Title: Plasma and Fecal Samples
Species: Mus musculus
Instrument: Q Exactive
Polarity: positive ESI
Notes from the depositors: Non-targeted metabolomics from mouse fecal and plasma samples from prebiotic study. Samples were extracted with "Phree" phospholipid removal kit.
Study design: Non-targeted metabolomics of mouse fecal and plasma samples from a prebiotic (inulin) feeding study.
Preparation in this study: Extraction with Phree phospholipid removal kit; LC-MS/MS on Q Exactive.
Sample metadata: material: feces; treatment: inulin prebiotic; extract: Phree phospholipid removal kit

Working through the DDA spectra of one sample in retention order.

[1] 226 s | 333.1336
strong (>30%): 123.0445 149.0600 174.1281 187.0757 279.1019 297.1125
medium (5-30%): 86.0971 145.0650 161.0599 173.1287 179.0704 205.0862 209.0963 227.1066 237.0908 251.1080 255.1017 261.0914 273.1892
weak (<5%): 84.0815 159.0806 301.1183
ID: Composition C18H21O6+; not identified further. Confidence 1.00.
Annotated peaks: 297.1125 C18H17O4+ (2 H2O lost); 279.1019 C18H15O3+ (3 H2O lost); 261.0914 C18H13O2+ (H8O4 lost); 255.1017 C16H15O3+ (C2H6O3 lost); 251.1080 C17H15O2+ (CH6O4 lost); 237.0908 C16H13O2+ (C2H8O4 lost); 227.1066 C15H15O2+; 209.0963 C15H13O+; 205.0862 C12H13O3+; 187.0757 C12H11O2+; 179.0704 C10H11O3+; 161.0599 C10H9O2+; 159.0806 C11H11O+; 149.0600 C9H9O2+; 145.0650 C10H9O+; 123.0445 C7H7O2+

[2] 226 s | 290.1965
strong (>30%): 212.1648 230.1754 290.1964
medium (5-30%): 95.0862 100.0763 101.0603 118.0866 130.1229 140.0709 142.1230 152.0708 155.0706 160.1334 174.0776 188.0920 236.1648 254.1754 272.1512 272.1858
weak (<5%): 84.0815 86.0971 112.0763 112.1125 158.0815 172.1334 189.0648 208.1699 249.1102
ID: Ion C14H28NO5+, likely [M+H]+ of C14H27NO5; structure open. Confidence 0.92.
Annotated peaks: 290.1964 C14H28NO5+ precursor; 272.1858 C14H26NO4+ (H2O lost); 254.1754 C14H24NO3+ (2 H2O lost); 236.1648 C14H22NO2+ (3 H2O lost); 230.1754 C12H24NO3+ (C2H4O2 lost); 212.1648 C12H22NO2+ (C2H6O3 lost); 208.1699 C13H22NO+ (CH6O4 lost); 188.0920 C8H14NO4+; 172.1334 C9H18NO2+; 160.1334 C8H18NO2+; 158.0815 C7H12NO3+; 155.0706 C8H11O3+; 152.0708 C8H10NO2+; 142.1230 C8H16NO+; 140.0709 C7H10NO2+; 130.1229 C7H16NO+; 118.0866 C5H12NO2+; 112.1125 C7H14N+; 112.0763 C6H10NO+; 101.0603 C5H9O2+; 100.0763 C5H10NO+; 95.0862 C7H11+; 86.0971 C5H12N+; 84.0815 C5H10N+

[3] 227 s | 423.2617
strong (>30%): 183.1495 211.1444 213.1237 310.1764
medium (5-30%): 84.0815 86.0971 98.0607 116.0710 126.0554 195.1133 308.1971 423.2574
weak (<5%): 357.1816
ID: Ion C21H35N4O5+, likely [M+H]+ of C21H34N4O5; structure open. Likely class: Polypeptides. Confidence 1.00.
Possible structures for C21H34N4O5 [M+H]+ (probability): CC(C)CC(N)C(=O)N1CCCC1C(=O)N1CCCC1C(=O)N1CCCC1C(=O)O (in silico): 12%; CCC(C)C(N)C(=O)N1CCCC1C(=O)N1CCCC1C(=O)N1CCCC1C(=O)O (in silico): 9%; none of these: 79%
Annotated peaks: 423.2574 C21H35N4O5+ precursor; 310.1764 C15H24N3O4+; 308.1971 C16H26N3O3+; 213.1237 C10H17N2O3+; 211.1444 C11H19N2O2+; 195.1133 C10H15N2O2+; 183.1495 C10H19N2O+; 126.0554 C6H8NO2+; 116.0710 C5H10NO2+; 98.0607 C5H8NO+; 86.0971 C5H12N+; 84.0815 C5H10N+

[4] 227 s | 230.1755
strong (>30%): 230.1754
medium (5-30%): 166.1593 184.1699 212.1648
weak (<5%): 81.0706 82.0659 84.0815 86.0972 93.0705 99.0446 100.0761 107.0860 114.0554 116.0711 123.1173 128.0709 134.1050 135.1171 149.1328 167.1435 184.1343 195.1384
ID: Composition C12H24NO3+; not identified further. Likely class: Carboxylic acids and derivatives. Confidence 1.00.
Annotated peaks: 230.1754 C12H24NO3+ precursor; 212.1648 C12H22NO2+ (H2O lost); 195.1384 C12H19O2+ (H2O + NH3 lost); 184.1699 C11H22NO+ (CH2O2 lost); 184.1343 C10H18NO2+ (C2H6O lost); 167.1435 C11H19O+ (CH5NO2 lost); 166.1593 C11H20N+ (CH2O2 + H2O lost); 149.1328 C11H17+ (CH7NO3 lost); 135.1171 C10H15+ (C2H9NO3 lost); 128.0709 C6H10NO2+; 123.1173 C9H15+; 116.0711 C5H10NO2+; 114.0554 C5H8NO2+; 107.0860 C8H11+; 100.0761 C5H10NO+; 99.0446 C5H7O2+; 93.0705 C7H9+; 86.0972 C5H12N+; 84.0815 C5H10N+; 82.0659 C5H8N+; 81.0706 C6H9+

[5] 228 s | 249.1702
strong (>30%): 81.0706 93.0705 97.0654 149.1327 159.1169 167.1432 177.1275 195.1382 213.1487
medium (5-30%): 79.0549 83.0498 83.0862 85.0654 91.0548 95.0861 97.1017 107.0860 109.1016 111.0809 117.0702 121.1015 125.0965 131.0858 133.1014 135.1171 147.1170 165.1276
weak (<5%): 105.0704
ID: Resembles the [M+H]+ spectrum of FA 13:1;O3 (m/z 261.1697); the precursor differs by -C. (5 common, 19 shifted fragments) That gives C12H24O5 ([M+H]+). The link is tentative.
Annotated peaks: 213.1487 C12H21O3+ (2 H2O lost); 195.1382 C12H19O2+ (3 H2O lost); 177.1275 C12H17O+ (H8O4 lost); 167.1432 C11H19O+ (CH6O4 lost); 165.1276 C11H17O+ (CH8O4 lost); 159.1169 C12H15+ (H10O5 lost); 149.1327 C11H17+; 147.1170 C11H15+; 135.1171 C10H15+; 131.0858 C10H11+; 125.0965 C8H13O+; 117.0702 C9H9+; 111.0809 C7H11O+; 107.0860 C8H11+; 105.0704 C8H9+; 95.0861 C7H11+; 93.0705 C7H9+; 91.0548 C7H7+; 83.0862 C6H11+; 83.0498 C5H7O+; 81.0706 C6H9+; 79.0549 C6H7+

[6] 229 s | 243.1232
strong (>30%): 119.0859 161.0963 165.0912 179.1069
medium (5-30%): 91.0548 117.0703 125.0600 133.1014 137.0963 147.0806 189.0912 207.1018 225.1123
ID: Ion C12H19O5+, likely [M+H]+ of C12H18O5; structure open. Confidence 0.89.
Annotated peaks: 225.1123 C12H17O4+ (H2O lost); 207.1018 C12H15O3+ (2 H2O lost); 189.0912 C12H13O2+ (3 H2O lost); 179.1069 C11H15O2+ (CH2O2 + H2O lost); 165.0912 C10H13O2+ (C2H6O3 lost); 161.0963 C11H13O+ (CH6O4 lost); 147.0806 C10H11O+ (C2H8O4 lost); 137.0963 C9H13O+; 133.1014 C10H13+; 125.0600 C7H9O2+; 119.0859 C9H11+; 117.0703 C9H9+; 91.0548 C7H7+

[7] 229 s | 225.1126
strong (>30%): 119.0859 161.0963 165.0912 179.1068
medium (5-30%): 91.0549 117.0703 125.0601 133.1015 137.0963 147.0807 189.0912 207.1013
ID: Composition C12H17O4+; not identified further. Confidence 1.00.
Annotated peaks: 207.1013 C12H15O3+ (H2O lost); 189.0912 C12H13O2+ (2 H2O lost); 179.1068 C11H15O2+ (CH2O2 lost); 165.0912 C10H13O2+ (C2H4O2 lost); 161.0963 C11H13O+ (CH2O2 + H2O lost); 147.0807 C10H11O+ (C2H6O3 lost); 137.0963 C9H13O+ (C3H4O3 lost); 133.1015 C10H13+ (C2H4O4 lost); 125.0601 C7H9O2+; 119.0859 C9H11+; 117.0703 C9H9+; 91.0549 C7H7+

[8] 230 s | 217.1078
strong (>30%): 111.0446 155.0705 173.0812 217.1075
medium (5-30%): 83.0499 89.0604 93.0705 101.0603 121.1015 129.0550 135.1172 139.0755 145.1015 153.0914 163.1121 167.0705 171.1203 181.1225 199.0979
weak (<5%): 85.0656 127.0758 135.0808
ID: Composition C10H17O5+; not identified further. Confidence 0.99.
Annotated peaks: 217.1075 C10H17O5+ precursor; 199.0979 C10H15O4+ (H2O lost); 173.0812 C8H13O4+ (C2H4O lost); 167.0705 C9H11O3+ (CH6O2 lost); 155.0705 C8H11O3+ (C2H6O2 lost); 153.0914 C9H13O2+ (CH2O2 + H2O lost); 139.0755 C8H11O2+ (C2H6O3 lost); 135.0808 C9H11O+ (CH6O4 lost); 129.0550 C6H9O3+ (C4H8O2 lost); 127.0758 C7H11O2+ (C3H6O3 lost); 121.1015 C9H13+ (CH4O5 lost); 111.0446 C6H7O2+; 101.0603 C5H9O2+; 93.0705 C7H9+; 89.0604 C4H9O2+; 85.0656 C5H9O+; 83.0499 C5H7O+

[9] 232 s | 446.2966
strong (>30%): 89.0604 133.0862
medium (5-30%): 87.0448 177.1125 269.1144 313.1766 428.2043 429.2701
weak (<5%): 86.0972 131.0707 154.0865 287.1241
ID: Ion C19H44NO10+, likely [M+NH4]+ of C19H40O10; structure open. Likely class: Organooxygen compounds. Confidence 0.96.
Possible structures for C19H40O10 [M+NH4]+ (probability): CC(O)COCCOCCOCCOCCOCCOCCOCCOCCO: 27%; CC(CO)OCCOCCOCCOCCOCCOCCOCCOCCO (in silico): 9%; nonaethylene glycol monomethyl ether, COCCOCCOCCOCCOCCOCCOCCOCCOCCO: 7%; OCCCOCCOCCOCCOCCOCCOCCOCCOCCO (in silico): 4%; none of these: 53%
Annotated peaks: 429.2701 C19H41O10+ (NH3 lost); 177.1125 C8H17O4+; 154.0865 C8H12NO2+; 133.0862 C6H13O3+; 131.0707 C6H11O3+; 89.0604 C4H9O2+; 87.0448 C4H7O2+

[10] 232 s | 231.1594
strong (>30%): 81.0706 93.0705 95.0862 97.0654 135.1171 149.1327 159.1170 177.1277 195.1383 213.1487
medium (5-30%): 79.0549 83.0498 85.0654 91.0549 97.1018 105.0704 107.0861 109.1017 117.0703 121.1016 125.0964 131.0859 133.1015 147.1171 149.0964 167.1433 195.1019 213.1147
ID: Ion C12H23O4+, likely [M+H]+ of C12H22O4; structure open. Confidence 0.84.
Possible structures for C12H22O4 [M+H]+ (probability): Dodecanedioic acid, O=C(O)CCCCCCCCCCC(=O)O: 26%; none of these: 74%
Annotated peaks: 213.1487 C12H21O3+ (H2O lost); 195.1383 C12H19O2+ (2 H2O lost); 177.1277 C12H17O+ (3 H2O lost); 167.1433 C11H19O+ (CH2O2 + H2O lost); 159.1170 C12H15+ (H8O4 lost); 149.1327 C11H17+ (CH6O4 lost); 149.0964 C10H13O+ (C2H10O3 lost); 147.1171 C11H15+ (CH8O4 lost); 135.1171 C10H15+ (C2H8O4 lost); 133.1015 C10H13+ (C2H10O4 lost); 131.0859 C10H11+; 125.0964 C8H13O+; 121.1016 C9H13+; 117.0703 C9H9+; 109.1017 C8H13+; 107.0861 C8H11+; 105.0704 C8H9+; 97.1018 C7H13+; 97.0654 C6H9O+; 95.0862 C7H11+; 93.0705 C7H9+; 91.0549 C7H7+; 85.0654 C5H9O+; 83.0498 C5H7O+; 81.0706 C6H9+; 79.0549 C6H7+

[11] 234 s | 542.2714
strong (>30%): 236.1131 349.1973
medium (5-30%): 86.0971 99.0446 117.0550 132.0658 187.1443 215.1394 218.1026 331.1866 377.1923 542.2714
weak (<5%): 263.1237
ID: Ion C25H40N3O10+, likely [M+H]+ of C25H39N3O10; structure open. Likely class: Carboxylic acids and derivatives. Confidence 0.99.
Possible structures for C25H39N3O10 [M+H]+ (probability): CCC(C)C(NC(=O)C(NCC(=O)C(O)C(O)C(O)CO)C(C)O)C(=O)NC(Cc1ccccc1)C(=O)O (in silico): 8%; CC(C)CC(NC(=O)C(NCC(=O)C(O)C(O)C(O)CO)C(C)O)C(=O)NC(Cc1ccccc1)C(=O)O (in silico): 7%; none of these: 85%
Annotated peaks: 542.2714 C25H40N3O10+ precursor; 377.1923 C16H29N2O8+; 349.1973 C15H29N2O7+; 331.1866 C15H27N2O6+; 263.1237 C10H19N2O6+; 236.1131 C9H18NO6+; 218.1026 C9H16NO5+; 215.1394 C10H19N2O3+; 187.1443 C9H19N2O2+; 132.0658 C5H10NO3+; 117.0550 C5H9O3+; 99.0446 C5H7O2+; 86.0971 C5H12N+

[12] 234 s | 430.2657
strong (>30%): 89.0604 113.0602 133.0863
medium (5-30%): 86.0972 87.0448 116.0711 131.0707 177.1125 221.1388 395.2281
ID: Ion C18H40NO10+, likely [M+NH4]+ of C18H36O10; structure open. Confidence 0.96.
Possible structures for C18H36O10 [M+NH4]+ (probability): O=C(O)CCCOCCOCCOCCOCCOCCOCCOCCO (in silico): 8%; COC(=O)CCOCCOCCOCCOCCOCCOCCOCCO: 8%; O=CCOCCOCCOCCOCCOCCOCCOCCOCCO (in silico): 4%; none of these: 80%
Annotated peaks: 395.2281 C18H35O9+ (H2O + NH3 lost); 221.1388 C10H21O5+; 177.1125 C8H17O4+; 133.0863 C6H13O3+; 131.0707 C6H11O3+; 113.0602 C6H9O2+; 89.0604 C4H9O2+; 87.0448 C4H7O2+

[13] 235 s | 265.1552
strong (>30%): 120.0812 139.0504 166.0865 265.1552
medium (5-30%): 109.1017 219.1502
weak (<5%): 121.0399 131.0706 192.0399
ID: Composition C14H21N2O3+; not identified further. Likely class: Carboxylic acids and derivatives. Confidence 1.00.
Annotated peaks: 265.1552 C14H21N2O3+ precursor; 219.1502 C13H19N2O+ (CH2O2 lost); 166.0865 C9H12NO2+ (C5H9NO lost); 139.0504 C6H7N2O2+; 131.0706 C6H11O3+; 121.0399 C6H5N2O+; 120.0812 C8H10N+; 109.1017 C8H13+

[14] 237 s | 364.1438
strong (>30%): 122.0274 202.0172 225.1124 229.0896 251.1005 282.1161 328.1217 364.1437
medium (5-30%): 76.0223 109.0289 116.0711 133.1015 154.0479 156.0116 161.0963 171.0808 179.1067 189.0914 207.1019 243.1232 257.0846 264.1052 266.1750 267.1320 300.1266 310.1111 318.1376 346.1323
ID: Ion C15H26NO7S+, likely [M+H]+ of C15H25NO7S; structure open. Likely class: Carboxylic acids and derivatives. Confidence 0.95.
Annotated peaks: 364.1437 C15H26NO7S+ precursor; 346.1323 C15H24NO6S+ (H2O lost); 328.1217 C15H22NO5S+ (2 H2O lost); 318.1376 C14H24NO5S+ (CH2O2 lost); 310.1111 C15H20NO4S+ (3 H2O lost); 300.1266 C14H22NO4S+ (CH2O2 + H2O lost); 282.1161 C14H20NO3S+ (CH6O4 lost); 266.1750 C15H24NO3+ (H2O4S lost); 264.1052 C14H18NO2S+; 257.0846 C12H17O4S+; 243.1232 C12H19O5+; 229.0896 C11H17O3S+; 225.1124 C12H17O4+; 207.1019 C12H15O3+; 202.0172 C7H8NO4S+; 189.0914 C12H13O2+; 179.1067 C11H15O2+; 171.0808 C12H11O+; 161.0963 C11H13O+; 156.0116 C6H6NO2S+; 133.1015 C10H13+; 122.0274 C3H8NO2S+; 116.0711 C5H10NO2+; 109.0289 C6H5O2+; 76.0223 C2H6NS+

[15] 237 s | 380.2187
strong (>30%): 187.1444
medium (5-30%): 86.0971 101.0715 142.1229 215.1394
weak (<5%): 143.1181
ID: Ion C19H30N3O5+, likely [M+H]+ of C19H29N3O5; structure open. Likely class: Polypeptides. Confidence 1.00.
Possible structures for C19H29N3O5 [M+H]+ (probability): Thr-Ile-Phe, CCC(C)C(NC(=O)C(N)C(C)O)C(=O)NC(Cc1ccccc1)C(=O)O: 44%; Thr-Leu-Phe, CC(C)CC(NC(=O)C(N)C(C)O)C(=O)NC(Cc1ccccc1)C(=O)O: 7%; none of these: 49%
Annotated peaks: 215.1394 C10H19N2O3+; 187.1444 C9H19N2O2+; 143.1181 C7H15N2O+; 142.1229 C8H16NO+; 101.0715 C4H9N2O+; 86.0971 C5H12N+

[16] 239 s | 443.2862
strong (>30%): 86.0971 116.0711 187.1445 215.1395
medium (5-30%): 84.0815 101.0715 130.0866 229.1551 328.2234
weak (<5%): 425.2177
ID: Ion C21H39N4O6+, likely [M+H]+ of C21H38N4O6; structure open. Confidence 0.97.
Possible structures for C21H38N4O6 [M+H]+ (probability): CCC(C)C(NC(=O)C(N)C(C)O)C(=O)NC(C(=O)N1CCCC1C(=O)O)C(C)CC (in silico): 7%; CCC(C)C(NC(=O)C(N)C(C)O)C(=O)NC(CC(C)C)C(=O)N1CCCC1C(=O)O (in silico): 4%; none of these: 89%
Annotated peaks: 328.2234 C16H30N3O4+; 229.1551 C11H21N2O3+; 215.1395 C10H19N2O3+; 187.1445 C9H19N2O2+; 130.0866 C6H12NO2+; 116.0711 C5H10NO2+; 101.0715 C4H9N2O+; 86.0971 C5H12N+; 84.0815 C5H10N+

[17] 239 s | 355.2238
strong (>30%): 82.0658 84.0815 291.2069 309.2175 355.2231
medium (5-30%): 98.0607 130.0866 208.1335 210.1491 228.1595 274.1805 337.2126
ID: Tentative composition C18H31N2O5+. This ion alone may not settle the call. Confidence 0.86.
Annotated peaks: 355.2231 C18H31N2O5+ precursor; 337.2126 C18H29N2O4+ (H2O lost); 309.2175 C17H29N2O3+ (CH2O2 lost); 291.2069 C17H27N2O2+ (CH2O2 + H2O lost); 274.1805 C17H24NO2+ (CH7NO3 lost); 228.1595 C12H22NO3+; 210.1491 C12H20NO2+; 208.1335 C12H18NO2+; 130.0866 C6H12NO2+; 98.0607 C5H8NO+; 84.0815 C5H10N+; 82.0658 C5H8N+

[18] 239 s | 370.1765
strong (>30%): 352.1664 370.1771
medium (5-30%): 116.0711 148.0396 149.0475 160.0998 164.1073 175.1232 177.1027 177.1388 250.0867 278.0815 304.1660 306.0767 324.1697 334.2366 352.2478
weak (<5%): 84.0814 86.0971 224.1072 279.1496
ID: Ion C20H24N3O4+, likely [M+H]+ of C20H23N3O4; structure open. Confidence 0.76.
Annotated peaks: 370.1771 C20H24N3O4+ precursor; 352.1664 C20H22N3O3+ (H2O lost); 324.1697 C19H22N3O2+ (CH2O2 lost); 304.1660 C16H22N3O3+ (C4H2O lost); 279.1496 C18H19N2O+ (C2H5NO3 lost); 278.0815 C17H12NO3+ (C3H12N2O lost); 250.0867 C16H12NO2+; 224.1072 C15H14NO+; 177.1388 C11H17N2+; 177.1027 C10H13N2O+; 175.1232 C11H15N2+; 164.1073 C10H14NO+; 160.0998 C10H12N2+•; 148.0396 C8H6NO2+; 116.0711 C5H10NO2+; 86.0971 C5H12N+; 84.0814 C5H10N+

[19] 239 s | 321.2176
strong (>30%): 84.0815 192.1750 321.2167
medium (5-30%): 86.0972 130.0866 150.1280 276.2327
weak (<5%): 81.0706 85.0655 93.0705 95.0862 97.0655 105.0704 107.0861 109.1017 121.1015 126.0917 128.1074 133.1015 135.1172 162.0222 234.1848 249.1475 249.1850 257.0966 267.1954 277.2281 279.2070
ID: Tentative composition C18H29N2O3+. Confidence 0.70.
Annotated peaks: 321.2167 C18H29N2O3+ precursor; 279.2070 C16H27N2O2+ (C2H2O lost); 277.2281 C17H29N2O+ (CO2 lost); 267.1954 C16H27O3+ (C2H2N2 lost); 249.1850 C16H25O2+ (C2H4N2O lost); 234.1848 C15H24NO+ (C3H5NO2 lost); 192.1750 C13H22N+; 150.1280 C10H16N+; 135.1172 C10H15+; 133.1015 C10H13+; 130.0866 C6H12NO2+; 128.1074 C7H14NO+; 126.0917 C7H12NO+; 121.1015 C9H13+; 109.1017 C8H13+; 107.0861 C8H11+; 105.0704 C8H9+; 97.0655 C6H9O+; 95.0862 C7H11+; 93.0705 C7H9+; 86.0972 C5H12N+; 85.0655 C5H9O+; 84.0815 C5H10N+; 81.0706 C6H9+

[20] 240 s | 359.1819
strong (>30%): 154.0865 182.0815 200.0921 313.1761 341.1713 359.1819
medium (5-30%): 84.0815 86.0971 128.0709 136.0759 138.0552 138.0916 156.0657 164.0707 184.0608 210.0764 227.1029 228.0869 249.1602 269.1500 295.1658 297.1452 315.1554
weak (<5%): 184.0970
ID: Ion C16H27N2O7+, likely [M+H]+ of C16H26N2O7; structure open. Likely class: Carboxylic acids and derivatives. Confidence 0.96.
Annotated peaks: 359.1819 C16H27N2O7+ precursor; 341.1713 C16H25N2O6+ (H2O lost); 315.1554 C14H23N2O6+ (C2H4O lost); 313.1761 C15H25N2O5+ (CH2O2 lost); 297.1452 C14H21N2O5+ (C2H6O2 lost); 295.1658 C15H23N2O4+ (CH2O2 + H2O lost); 269.1500 C13H21N2O4+ (C3H6O3 lost); 249.1602 C14H21N2O2+; 228.0869 C10H14NO5+; 227.1029 C10H15N2O4+; 210.0764 C10H12NO4+; 200.0921 C9H14NO4+; 184.0970 C9H14NO3+; 184.0608 C8H10NO4+; 182.0815 C9H12NO3+; 164.0707 C9H10NO2+; 156.0657 C7H10NO3+; 154.0865 C8H12NO2+; 138.0916 C8H12NO+; 138.0552 C7H8NO2+; 136.0759 C8H10NO+; 128.0709 C6H10NO2+; 86.0971 C5H12N+; 84.0815 C5H10N+

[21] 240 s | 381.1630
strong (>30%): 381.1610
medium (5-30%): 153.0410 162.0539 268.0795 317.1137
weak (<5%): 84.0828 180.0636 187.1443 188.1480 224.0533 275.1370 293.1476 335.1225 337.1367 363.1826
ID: No confident match or formula.

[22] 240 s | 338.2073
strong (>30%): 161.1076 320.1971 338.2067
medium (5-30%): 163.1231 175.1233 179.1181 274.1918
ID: Ion C17H28N3O4+, likely [M+H]+ of C17H27N3O4; structure open. Likely class: Carboxylic acids and derivatives. Confidence 0.86.
Annotated peaks: 338.2067 C17H28N3O4+ precursor; 320.1971 C17H26N3O3+ (H2O lost); 274.1918 C16H24N3O+ (CH2O2 + H2O lost); 179.1181 C10H15N2O+; 175.1233 C11H15N2+; 163.1231 C10H15N2+; 161.1076 C10H13N2+
